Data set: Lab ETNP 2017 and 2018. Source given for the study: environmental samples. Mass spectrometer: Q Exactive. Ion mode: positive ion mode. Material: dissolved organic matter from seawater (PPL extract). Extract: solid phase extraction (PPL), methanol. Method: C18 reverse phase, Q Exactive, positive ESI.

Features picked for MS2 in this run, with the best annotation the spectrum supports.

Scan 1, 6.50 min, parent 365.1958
107.086 (1677) [C8H11+]
109.101 (1331) [C8H13+]
121.101 (1632) [C9H13+]
123.081 (1584) [C8H11O+]
133.101 (1450) [C10H13+]
135.080 (1400) [C9H11O+]
145.101 (1687) [C11H13+]
157.101 (1454) [C12H13+]
169.061 (1473)
173.133 (1385) [C13H17+]
203.106 (1348) [C13H15O2+]
283.169 (2100) [C19H23O2+ (loss of CH6O4)]
301.180 (1758) [C19H25O3+ (loss of CH2O2 + H2O)]
311.164 (1584) [C20H23O3+ (loss of 3 H2O)]
329.174 (3696) [C20H25O4+ (loss of 2 H2O)]
347.148 (1316)
347.186 (4265) [C20H27O5+ (loss of H2O)]
365.194 (10000) [C20H29O6+ precursor]
Identity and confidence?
Composition C20H29O6+; not identified further. Confidence 0.99.

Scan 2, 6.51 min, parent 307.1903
99.044 (2768) [C5H7O2+]
107.086 (3922) [C8H11+]
109.065 (2652) [C7H9O+]
119.086 (3079) [C9H11+]
123.081 (3307) [C8H11O+]
133.101 (2730) [C10H13+]
149.096 (2655) [C10H13O+]
151.075 (4100) [C9H11O2+]
159.117 (3339) [C12H15+]
189.127 (2828) [C13H17O+]
201.127 (3773) [C14H17O+]
243.138 (4759) [C16H19O2+ (loss of C2H8O2)]
243.175 (2746) [C17H23O+ (loss of CH2O2 + H2O)]
261.185 (2674) [C17H25O2+ (loss of CH2O2)]
271.170 (4293) [C18H23O2+ (loss of 2 H2O)]
289.144 (6198)
289.180 (7552) [C18H25O3+ (loss of H2O)]
307.190 (10000) [C18H27O4+ precursor]
Identity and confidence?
Composition C18H27O4+; not identified further. Confidence 1.00.

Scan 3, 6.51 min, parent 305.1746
93.070 (1283) [C7H9+]
107.085 (1334) [C8H11+]
109.065 (1293) [C7H9O+]
133.101 (1235) [C10H13+]
145.101 (1260) [C11H13+]
157.101 (1350) [C12H13+]
159.117 (1338) [C12H15+]
171.116 (1447) [C13H15+]
187.112 (1234) [C13H15O+]
199.111 (1340) [C14H15O+]
241.159 (1677) [C17H21O+ (loss of CH2O2 + H2O)]
243.137 (2573)
245.153 (1321) [C16H21O2+ (loss of C2H4O2)]
247.133 (6157) [C15H19O3+ (loss of C3H6O)]
259.168 (1450)
269.154 (1888) [C18H21O2+ (loss of 2 H2O)]
287.164 (3735) [C18H23O3+ (loss of H2O)]
305.175 (10000) [C18H25O4+ precursor]
Which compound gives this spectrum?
Composition C18H25O4+; not identified further. Confidence 1.00.

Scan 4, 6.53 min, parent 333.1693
81.070 (1328) [C6H9+]
107.086 (1467) [C8H11+]
109.065 (1627) [C7H9O+]
119.086 (1465) [C9H11+]
121.102 (1245) [C9H13+]
133.101 (1694) [C10H13+]
145.101 (1335) [C11H13+]
157.102 (1222) [C12H13+]
159.117 (1221) [C12H15+]
209.133 (1327) [C16H17+]
213.128 (1206) [C15H17O+]
269.154 (2573) [C18H21O2+ (loss of CH2O2 + H2O)]
287.165 (1548) [C18H23O3+ (loss of CH2O2)]
297.148 (1343) [C19H21O3+ (loss of 2 H2O)]
297.185 (1367)
315.159 (4038) [C19H23O4+ (loss of H2O)]
315.197 (1622)
333.169 (10000) [C19H25O5+ precursor]
What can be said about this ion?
Composition C19H25O5+; not identified further. Confidence 0.99.

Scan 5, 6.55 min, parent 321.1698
95.086 (1823) [C7H11+]
107.085 (2568) [C8H11+]
119.086 (2223) [C9H11+]
133.101 (1720) [C10H13+]
145.101 (2136) [C11H13+]
157.101 (1997) [C12H13+]
159.117 (1714) [C12H15+]
161.096 (1882) [C11H13O+]
173.132 (2150) [C13H17+]
243.138 (2374) [C16H19O2+ (loss of C2H6O3)]
257.154 (3220) [C17H21O2+ (loss of CH2O2 + H2O)]
261.148 (1699) [C16H21O3+ (loss of C2H4O2)]
275.164 (3413) [C17H23O3+ (loss of CH2O2)]
285.149 (4004) [C18H21O3+ (loss of 2 H2O)]
285.185 (2913)
303.159 (6860) [C18H23O4+ (loss of H2O)]
303.195 (2761)
321.169 (10000) [C18H25O5+ precursor]
What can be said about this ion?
Likely formula C18H24O5 ([M+H]+, ion C18H25O5+). Confidence 0.90.

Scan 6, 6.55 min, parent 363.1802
81.070 (1327) [C6H9+]
95.049 (1567) [C6H7O+]
107.086 (1605) [C8H11+]
109.065 (1246) [C7H9O+]
109.101 (1448) [C8H13+]
119.085 (1730) [C9H11+]
121.101 (1252) [C9H13+]
133.101 (1611) [C10H13+]
159.117 (1521) [C12H15+]
171.117 (1278) [C13H15+]
183.117 (1367) [C14H15+]
299.165 (2180) [C19H23O3+ (loss of CH2O2 + H2O)]
317.174 (1758) [C19H25O4+ (loss of CH2O2)]
327.160 (1860) [C20H23O4+ (loss of 2 H2O)]
327.197 (1460)
345.170 (4019) [C20H25O5+ (loss of H2O)]
345.207 (1659)
363.179 (10000) [C20H27O6+ precursor]
Best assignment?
Likely formula C20H26O6 ([M+H]+, ion C20H27O6+). Confidence 0.90.

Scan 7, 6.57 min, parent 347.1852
93.070 (829) [C7H9+]
105.070 (804) [C8H9+]
107.086 (938) [C8H11+]
119.085 (961) [C9H11+]
121.101 (928) [C9H13+]
131.085 (991) [C10H11+]
133.101 (1077) [C10H13+]
145.101 (991) [C11H13+]
159.117 (1035) [C12H15+]
161.096 (825) [C11H13O+]
171.117 (997) [C13H15+]
283.170 (1450) [C19H23O2+ (loss of CH2O2 + H2O)]
287.165 (866) [C18H23O3+ (loss of C2H4O2)]
301.180 (800) [C19H25O3+ (loss of CH2O2)]
311.165 (1335)
329.137 (1092)
329.174 (2837) [C20H25O4+ (loss of H2O)]
347.184 (10000) [C20H27O5+ precursor]
Which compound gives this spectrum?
Composition C20H27O5+; not identified further. Confidence 0.99.

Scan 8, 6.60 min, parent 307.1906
107.086 (1957) [C8H11+]
119.086 (2023) [C9H11+]
121.101 (1826) [C9H13+]
133.101 (1843) [C10H13+]
145.101 (2419) [C11H13+]
151.076 (3989) [C9H11O2+]
159.117 (2101) [C12H15+]
185.133 (2932) [C14H17+]
187.149 (1953) [C14H19+]
189.127 (2612) [C13H17O+]
207.138 (1957)
229.159 (1807) [C16H21O+ (loss of C2H6O3)]
243.138 (2668)
243.175 (2233) [C17H23O+ (loss of CH2O2 + H2O)]
271.169 (4470) [C18H23O2+ (loss of 2 H2O)]
289.144 (3022)
289.180 (6382) [C18H25O3+ (loss of H2O)]
307.191 (10000) [C18H27O4+ precursor]
What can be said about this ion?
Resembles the [M+H]+ spectrum of parthenolide (C=C1C(=O)OC2C1CCC(C)=CCCC1(C)OC21, m/z 249.1485); the precursor differs by +C3H6O. Ion C18H27O4+, neutral C18H26O4. The formula is firmer than the structure.

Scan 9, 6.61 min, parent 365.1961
81.070 (1559) [C6H9+]
85.065 (1888) [C5H9O+]
95.086 (2006) [C7H11+]
105.070 (1969) [C8H9+]
107.086 (1614) [C8H11+]
109.102 (1887) [C8H13+]
119.086 (1649) [C9H11+]
123.081 (1842) [C8H11O+]
133.101 (1974) [C10H13+]
135.081 (1650) [C9H11O+]
145.101 (1777) [C11H13+]
157.102 (1847) [C12H13+]
283.170 (2649) [C19H23O2+ (loss of CH6O4)]
301.180 (2471) [C19H25O3+ (loss of CH2O2 + H2O)]
311.165 (2062)
329.175 (3325) [C20H25O4+ (loss of 2 H2O)]
347.186 (4375) [C20H27O5+ (loss of H2O)]
365.194 (10000) [C20H29O6+ precursor]
Best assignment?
Likely formula C20H28O6 ([M+H]+, ion C20H29O6+). Confidence 0.83.

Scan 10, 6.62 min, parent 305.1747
105.070 (1135) [C8H9+]
107.086 (1441) [C8H11+]
109.065 (1122) [C7H9O+]
119.086 (1112) [C9H11+]
133.102 (1253) [C10H13+]
145.102 (1288) [C11H13+]
157.101 (1585) [C12H13+]
159.117 (1414) [C12H15+]
171.117 (1124) [C13H15+]
173.133 (1418) [C13H17+]
185.132 (1242) [C14H17+]
227.143 (1073) [C16H19O+ (loss of C2H6O3)]
241.158 (1400) [C17H21O+ (loss of CH2O2 + H2O)]
245.154 (1272) [C16H21O2+ (loss of C2H4O2)]
259.169 (1347) [C17H23O2+ (loss of CH2O2)]
269.154 (1720) [C18H21O2+ (loss of 2 H2O)]
287.165 (4031) [C18H23O3+ (loss of H2O)]
305.174 (10000) [C18H25O4+ precursor]
What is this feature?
Composition C18H25O4+; not identified further. Confidence 1.00.

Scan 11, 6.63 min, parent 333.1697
95.049 (1740) [C6H7O+]
105.070 (1698) [C8H9+]
107.086 (1919) [C8H11+]
119.086 (1703) [C9H11+]
145.101 (1868) [C11H13+]
157.101 (1632) [C12H13+]
159.117 (2081) [C12H15+]
171.117 (1901) [C13H15+]
173.097 (1567) [C12H13O+]
185.132 (1605) [C14H17+]
213.127 (1843) [C15H17O+]
259.132 (1833) [C16H19O3+ (loss of C3H6O2)]
269.154 (2661) [C18H21O2+ (loss of CH2O2 + H2O)]
287.165 (2236) [C18H23O3+ (loss of CH2O2)]
297.185 (1680)
315.159 (3132) [C19H23O4+ (loss of H2O)]
315.196 (2844)
333.169 (10000) [C19H25O5+ precursor]
Annotation?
Composition C19H25O5+; not identified further. Confidence 0.99.

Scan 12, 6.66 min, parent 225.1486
95.086 (504) [C7H11+]
105.070 (421) [C8H9+]
107.086 (780) [C8H11+]
109.101 (461) [C8H13+]
119.086 (525) [C9H11+]
121.101 (10000) [C9H13+]
123.081 (475) [C8H11O+]
123.117 (457) [C9H15+]
133.101 (457) [C10H13+ (loss of C3H8O3)]
135.117 (371)
147.117 (381)
149.096 (883) [C10H13O+ (loss of C3H8O2)]
161.133 (1409) [C12H17+ (loss of CH2O2 + H2O)]
179.107 (501) [C11H15O2+ (loss of C2H6O)]
179.143 (1035) [C12H19O+ (loss of CH2O2)]
189.128 (359)
207.138 (4419) [C13H19O2+ (loss of H2O)]
225.148 (2026) [C13H21O3+ precursor]
What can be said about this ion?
Likely formula C13H20O3 ([M+H]+, ion C13H21O3+). Confidence 0.94.

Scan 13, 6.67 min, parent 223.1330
83.049 (848) [C5H7O+]
93.070 (938) [C7H9+]
105.070 (1075) [C8H9+]
107.086 (10000) [C8H11+]
109.065 (972) [C7H9O+]
119.086 (1296) [C9H11+]
121.101 (1567) [C9H13+]
123.081 (917) [C8H11O+]
125.096 (8672) [C8H13O+ (loss of C5H6O2)]
135.117 (1313) [C10H15+ (loss of C3H4O3)]
145.101 (1295) [C11H13+ (loss of C2H6O3)]
159.117 (1727) [C12H15+ (loss of CH2O2 + H2O)]
163.112 (2274) [C11H15O+ (loss of C2H4O2)]
165.091 (2069) [C10H13O2+ (loss of C3H6O)]
177.128 (2322) [C12H17O+ (loss of CH2O2)]
181.122 (1104) [C11H17O2+ (loss of C2H2O)]
205.122 (3679) [C13H17O2+ (loss of H2O)]
223.132 (3789) [C13H19O3+ precursor]
Which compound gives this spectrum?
Composition C13H19O3+; not identified further. Confidence 1.00.

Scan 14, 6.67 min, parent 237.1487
93.070 (526) [C7H9+]
107.086 (577) [C8H11+]
109.065 (648) [C7H9O+]
119.086 (565) [C9H11+]
121.101 (454) [C9H13+]
131.086 (516) [C10H11+]
133.101 (524) [C10H13+]
135.081 (624) [C9H11O+]
137.060 (639) [C8H9O2+]
139.076 (447) [C8H11O2+ (loss of C6H10O)]
159.117 (2256) [C12H15+ (loss of C2H6O3)]
163.076 (687)
173.133 (606) [C13H17+ (loss of CH2O2 + H2O)]
177.128 (989) [C12H17O+ (loss of C2H4O2)]
181.086 (1138)
191.143 (503) [C13H19O+ (loss of CH2O2)]
219.138 (1587) [C14H19O2+ (loss of H2O)]
237.149 (10000) [C14H21O3+ precursor]
Identity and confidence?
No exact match. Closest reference: Dihydroartemisinin, CC1CCC2C(C)C(O)OC3OC4(C)CCC1C32OO4 ([M+H-2H2O]+ 249.1485), shifted by -12.0000 (-C). That gives C14H21O3+. The link is tentative.

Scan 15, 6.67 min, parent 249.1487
84.960 (1388)
93.070 (1357) [C7H9+]
105.070 (1470) [C8H9+]
107.086 (1501) [C8H11+]
119.086 (2065) [C9H11+]
121.101 (1953) [C9H13+]
131.086 (1459) [C10H11+]
143.997 (1505)
145.101 (3784) [C11H13+]
147.081 (2192) [C10H11O+]
157.101 (1454) [C12H13+ (loss of C3H8O3)]
185.133 (1580) [C14H17+ (loss of CH2O2 + H2O)]
187.148 (3049) [C14H19+ (loss of CH2O3)]
189.128 (1973) [C13H17O+ (loss of C2H4O2)]
203.143 (2869) [C14H19O+ (loss of CH2O2)]
213.128 (1853) [C15H17O+ (loss of 2 H2O)]
231.137 (4207) [C15H19O2+ (loss of H2O)]
249.149 (10000) [C15H21O3+ precursor]
What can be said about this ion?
Composition C15H21O3+; not identified further. Confidence 1.00.

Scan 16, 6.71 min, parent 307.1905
83.049 (4164) [C5H7O+]
93.070 (3055) [C7H9+]
95.086 (3055) [C7H11+]
107.086 (3566) [C8H11+]
109.065 (3326) [C7H9O+]
119.086 (3016) [C9H11+]
123.080 (3731) [C8H11O+]
133.101 (2967) [C10H13+]
145.101 (4089) [C11H13+]
151.075 (10000) [C9H11O2+]
151.112 (3782) [C10H15O+]
189.127 (5490) [C13H17O+]
207.138 (4827) [C13H19O2+]
231.139 (3111) [C15H19O2+ (loss of C3H8O2)]
271.169 (5501) [C18H23O2+ (loss of 2 H2O)]
289.144 (3439)
289.180 (8514) [C18H25O3+ (loss of H2O)]
307.191 (7879) [C18H27O4+ precursor]
Which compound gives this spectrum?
Composition C18H27O4+; not identified further. Confidence 1.00.

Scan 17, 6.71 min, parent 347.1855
95.050 (883) [C6H7O+]
95.086 (944) [C7H11+]
105.070 (962) [C8H9+]
107.086 (1174) [C8H11+]
109.065 (809) [C7H9O+]
123.081 (934) [C8H11O+]
145.101 (1155) [C11H13+]
157.102 (980) [C12H13+]
171.117 (966) [C13H15+]
183.117 (806) [C14H15+]
199.112 (925) [C14H15O+]
283.170 (1567) [C19H23O2+ (loss of CH2O2 + H2O)]
287.165 (901) [C18H23O3+ (loss of C2H4O2)]
301.179 (2009) [C19H25O3+ (loss of CH2O2)]
311.164 (1584) [C20H23O3+ (loss of 2 H2O)]
329.138 (1099)
329.176 (2725) [C20H25O4+ (loss of H2O)]
347.185 (10000) [C20H27O5+ precursor]
Annotation?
Composition C20H27O5+; not identified further. Confidence 1.00.

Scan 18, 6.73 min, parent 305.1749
83.049 (2303) [C5H7O+]
109.065 (2025) [C7H9O+]
119.086 (1813) [C9H11+]
123.080 (1720) [C8H11O+]
133.101 (1858) [C10H13+]
145.101 (2289) [C11H13+]
157.101 (2080) [C12H13+]
159.117 (2512) [C12H15+]
171.116 (1753) [C13H15+]
203.106 (2389) [C13H15O2+]
227.143 (1956) [C16H19O+ (loss of C2H6O3)]
241.158 (2209) [C17H21O+ (loss of CH2O2 + H2O)]
245.154 (2698) [C16H21O2+ (loss of C2H4O2)]
259.169 (2356) [C17H23O2+ (loss of CH2O2)]
264.159 (1630)
269.154 (2494) [C18H21O2+ (loss of 2 H2O)]
287.165 (6357) [C18H23O3+ (loss of H2O)]
305.175 (10000) [C18H25O4+ precursor]
Annotation?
Composition C18H25O4+; not identified further. Confidence 1.00.

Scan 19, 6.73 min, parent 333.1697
105.070 (2537) [C8H9+]
107.086 (2651) [C8H11+]
147.080 (3386) [C10H11O+]
159.081 (3030) [C11H11O+]
159.117 (2942) [C12H15+]
171.117 (2764) [C13H15+]
173.096 (2617) [C12H13O+]
177.091 (2554) [C11H13O2+]
181.101 (3020) [C14H13+]
195.117 (2529) [C15H15+]
199.111 (3171) [C14H15O+]
213.128 (2783) [C15H17O+]
231.138 (2563) [C15H19O2+]
259.133 (9150) [C16H19O3+ (loss of C3H6O2)]
287.165 (3245) [C18H23O3+ (loss of CH2O2)]
315.159 (4016) [C19H23O4+ (loss of H2O)]
315.196 (4741)
333.169 (10000) [C19H25O5+ precursor]
Annotation?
Composition C19H25O5+; not identified further. Confidence 1.00.

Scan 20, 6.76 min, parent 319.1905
79.054 (2517) [C6H7+]
81.070 (10000) [C6H9+]
105.070 (2576) [C8H9+]
107.086 (2279) [C8H11+]
119.086 (2710) [C9H11+]
131.086 (2610) [C10H11+]
133.065 (4231) [C9H9O+]
135.080 (2192) [C9H11O+]
145.101 (2539) [C11H13+]
147.081 (8491) [C10H11O+]
149.096 (3240) [C10H13O+]
159.081 (2764) [C11H11O+]
159.118 (2361) [C12H15+]
177.091 (6030) [C11H13O2+]
283.169 (2396) [C19H23O2+ (loss of 2 H2O)]
301.144 (2754)
301.180 (3191) [C19H25O3+ (loss of H2O)]
319.191 (4224) [C19H27O4+ precursor]
Annotation?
Composition C19H27O4+; not identified further. Confidence 1.00.

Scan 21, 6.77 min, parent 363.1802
93.070 (1378) [C7H9+]
95.086 (975) [C7H11+]
107.086 (1234) [C8H11+]
119.085 (989) [C9H11+]
133.101 (1191) [C10H13+]
145.101 (1232) [C11H13+]
159.117 (1106) [C12H15+]
161.096 (997) [C11H13O+]
185.133 (1105) [C14H17+]
281.155 (1025) [C19H21O2+ (loss of CH6O4)]
285.149 (1001) [C18H21O3+ (loss of C2H6O3)]
299.164 (2294) [C19H23O3+ (loss of CH2O2 + H2O)]
303.160 (1255) [C18H23O4+ (loss of C2H4O2)]
317.175 (1080) [C19H25O4+ (loss of CH2O2)]
327.159 (1827) [C20H23O4+ (loss of 2 H2O)]
345.169 (3628) [C20H25O5+ (loss of H2O)]
345.208 (1301)
363.178 (10000) [C20H27O6+ precursor]
What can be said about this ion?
Likely formula C20H26O6 ([M+H]+, ion C20H27O6+). Confidence 0.83.

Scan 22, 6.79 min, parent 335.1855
81.070 (2373) [C6H9+]
93.070 (2496) [C7H9+]
95.086 (2522) [C7H11+]
109.101 (2632) [C8H13+]
114.092 (2324)
119.085 (2327) [C9H11+]
131.118 (2284)
133.101 (2311) [C10H13+]
157.101 (2080) [C12H13+]
159.117 (2319) [C12H15+]
171.117 (2217) [C13H15+]
271.169 (4014) [C18H23O2+ (loss of CH2O2 + H2O)]
289.180 (2629) [C18H25O3+ (loss of CH2O2)]
299.165 (4358) [C19H23O3+ (loss of 2 H2O)]
317.138 (2084)
317.175 (7642) [C19H25O4+ (loss of H2O)]
317.214 (4099)
335.185 (10000) [C19H27O5+ precursor]
Best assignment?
Composition C19H27O5+; not identified further. Confidence 1.00.

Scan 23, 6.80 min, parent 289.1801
93.070 (2748) [C7H9+]
95.085 (2312) [C7H11+]
107.086 (2532) [C8H11+]
109.065 (3298) [C7H9O+]
119.086 (2479) [C9H11+]
133.101 (2859) [C10H13+]
145.101 (2774) [C11H13+]
147.081 (2375) [C10H11O+]
171.117 (2769) [C13H15+]
173.133 (2414) [C13H17+]
187.112 (2542) [C13H15O+]
199.113 (2476) [C14H15O+ (loss of C4H10O2)]
211.148 (2193) [C16H19+ (loss of C2H6O3)]
217.122 (4714) [C14H17O2+ (loss of C4H8O)]
229.159 (2223) [C16H21O+ (loss of C2H4O2)]
243.174 (2382) [C17H23O+ (loss of CH2O2)]
271.170 (6308) [C18H23O2+ (loss of H2O)]
289.181 (10000) [C18H25O3+ precursor]
What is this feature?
Composition C18H25O3+; not identified further. Confidence 0.98.

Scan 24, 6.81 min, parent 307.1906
95.086 (1809) [C7H11+]
107.086 (1674) [C8H11+]
109.065 (2722) [C7H9O+]
109.101 (1958) [C8H13+]
119.086 (1786) [C9H11+]
123.081 (1714) [C8H11O+]
145.101 (2209) [C11H13+]
151.076 (5811) [C9H11O2+]
185.133 (2612) [C14H17+]
187.148 (2571) [C14H19+]
189.127 (2458) [C13H17O+]
207.138 (2783) [C13H19O2+]
213.127 (1708) [C15H17O+ (loss of C3H10O3)]
231.139 (1815) [C15H19O2+ (loss of C3H8O2)]
243.175 (1898) [C17H23O+ (loss of CH2O2 + H2O)]
271.170 (4336) [C18H23O2+ (loss of 2 H2O)]
289.180 (4758) [C18H25O3+ (loss of H2O)]
307.191 (10000) [C18H27O4+ precursor]
Identity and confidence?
Composition C18H27O4+; not identified further. Confidence 1.00.

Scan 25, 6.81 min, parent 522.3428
81.034 (306) [C5H5O+]
81.070 (566) [C6H9+]
93.070 (415) [C7H9+]
95.049 (418) [C6H7O+]
109.065 (640) [C7H9O+]
109.101 (270) [C8H13+]
110.097 (5527) [C7H12N+]
135.081 (313) [C9H11O+]
143.085 (286) [C11H11+]
145.101 (493) [C11H13+]
149.096 (330) [C10H13O+]
175.075 (243) [C11H11O2+]
255.136 (244)
430.332 (721) [C27H44NO3+ (loss of C2H4O4)]
448.343 (710) [C27H46NO4+ (loss of C2H2O3)]
486.321 (1545) [C29H44NO5+ (loss of 2 H2O)]
504.333 (4768) [C29H46NO6+ (loss of H2O)]
522.343 (10000) [C29H48NO7+ precursor]
Best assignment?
Composition C29H48NO7+; not identified further. Confidence 1.00.

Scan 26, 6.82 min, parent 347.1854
95.086 (1111) [C7H11+]
119.086 (1111) [C9H11+]
145.102 (1017) [C11H13+]
159.117 (1238) [C12H15+]
161.096 (1120) [C11H13O+]
171.117 (1210) [C13H15+]
173.133 (1138) [C13H17+]
201.128 (1520) [C14H17O+]
229.122 (1015) [C15H17O2+]
241.159 (1375) [C17H21O+]
255.175 (1089) [C18H23O+ (loss of C2H4O4)]
269.152 (1355)
283.169 (2869) [C19H23O2+ (loss of CH2O2 + H2O)]
287.164 (1219) [C18H23O3+ (loss of C2H4O2)]
301.180 (1577) [C19H25O3+ (loss of CH2O2)]
311.164 (2507) [C20H23O3+ (loss of 2 H2O)]
329.175 (3984) [C20H25O4+ (loss of H2O)]
347.185 (10000) [C20H27O5+ precursor]
Annotation?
Composition C20H27O5+; not identified further. Confidence 1.00.

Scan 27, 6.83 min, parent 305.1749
79.054 (1704) [C6H7+]
83.049 (2002) [C5H7O+]
95.086 (1969) [C7H11+]
107.085 (1819) [C8H11+]
119.086 (1769) [C9H11+]
121.101 (1605) [C9H13+]
133.101 (1647) [C10H13+]
157.102 (1805) [C12H13+]
159.117 (1923) [C12H15+]
171.117 (1592) [C13H15+]
227.143 (1655) [C16H19O+ (loss of C2H6O3)]
241.159 (1847) [C17H21O+ (loss of CH2O2 + H2O)]
245.154 (1902) [C16H21O2+ (loss of C2H4O2)]
259.170 (2698) [C17H23O2+ (loss of CH2O2)]
269.154 (2188) [C18H21O2+ (loss of 2 H2O)]
287.165 (6553) [C18H23O3+ (loss of H2O)]
287.200 (2274)
305.174 (10000) [C18H25O4+ precursor]
Annotation?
Composition C18H25O4+; not identified further. Confidence 0.99.
Chance of each structure for C18H24O4 [M+H]+: 0.27 C=C1CCC(C2CC(=O)OC2=O)C(=O)CCC2C1CC2(C)C; 0.07 CC1=CC(=O)C(C)(CCC(=O)O)C2C3CC4CC12CC4(C)O3; 0.66 other

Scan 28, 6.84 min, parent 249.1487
83.049 (3567) [C5H7O+]
84.960 (2373)
105.070 (1493) [C8H9+]
119.086 (2102) [C9H11+]
123.080 (1660) [C8H11O+]
143.997 (1970)
145.101 (2462) [C11H13+]
159.117 (1663) [C12H15+ (loss of C3H6O3)]
161.132 (1715) [C12H17+ (loss of C3H4O3)]
165.091 (2671) [C10H13O2+ (loss of C5H8O)]
171.117 (1621) [C13H15+ (loss of C2H6O3)]
185.133 (2025) [C14H17+ (loss of CH2O2 + H2O)]
189.127 (2379) [C13H17O+ (loss of C2H4O2)]
203.143 (2825) [C14H19O+ (loss of CH2O2)]
213.128 (1830) [C15H17O+ (loss of 2 H2O)]
231.101 (2018)
231.138 (5664) [C15H19O2+ (loss of H2O)]
249.148 (10000) [C15H21O3+ precursor]
Best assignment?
Composition C15H21O3+; not identified further. Class: Prenol lipids. Confidence 1.00.

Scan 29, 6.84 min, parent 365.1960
95.086 (1693) [C7H11+]
107.086 (1729) [C8H11+]
109.065 (1467) [C7H9O+]
109.101 (1589) [C8H13+]
119.086 (1658) [C9H11+]
121.101 (1665) [C9H13+]
123.081 (1237) [C8H11O+]
133.101 (1570) [C10H13+]
135.081 (1240) [C9H11O+]
159.117 (1400) [C12H15+]
171.117 (1256) [C13H15+]
283.169 (1664) [C19H23O2+ (loss of CH6O4)]
301.179 (2062) [C19H25O3+ (loss of CH2O2 + H2O)]
311.165 (1593) [C20H23O3+ (loss of 3 H2O)]
319.191 (1232) [C19H27O4+ (loss of CH2O2)]
329.175 (3279) [C20H25O4+ (loss of 2 H2O)]
347.186 (3469) [C20H27O5+ (loss of H2O)]
365.194 (10000) [C20H29O6+ precursor]
What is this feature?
Likely formula C20H28O6 ([M+H]+, ion C20H29O6+). Confidence 0.91.
Chance of each structure for C20H28O6 [M+H]+: 0.18 Amarolide, CC1CC(O)C(=O)C2(C)C1CC1OC(=O)CC3C(C)C(=O)C(O)C2C13C; 0.04 CC12CCCC34COC(C)(CC(OC1=O)C23)C41CCC2(COC(O)C2)O1; 0.78 other
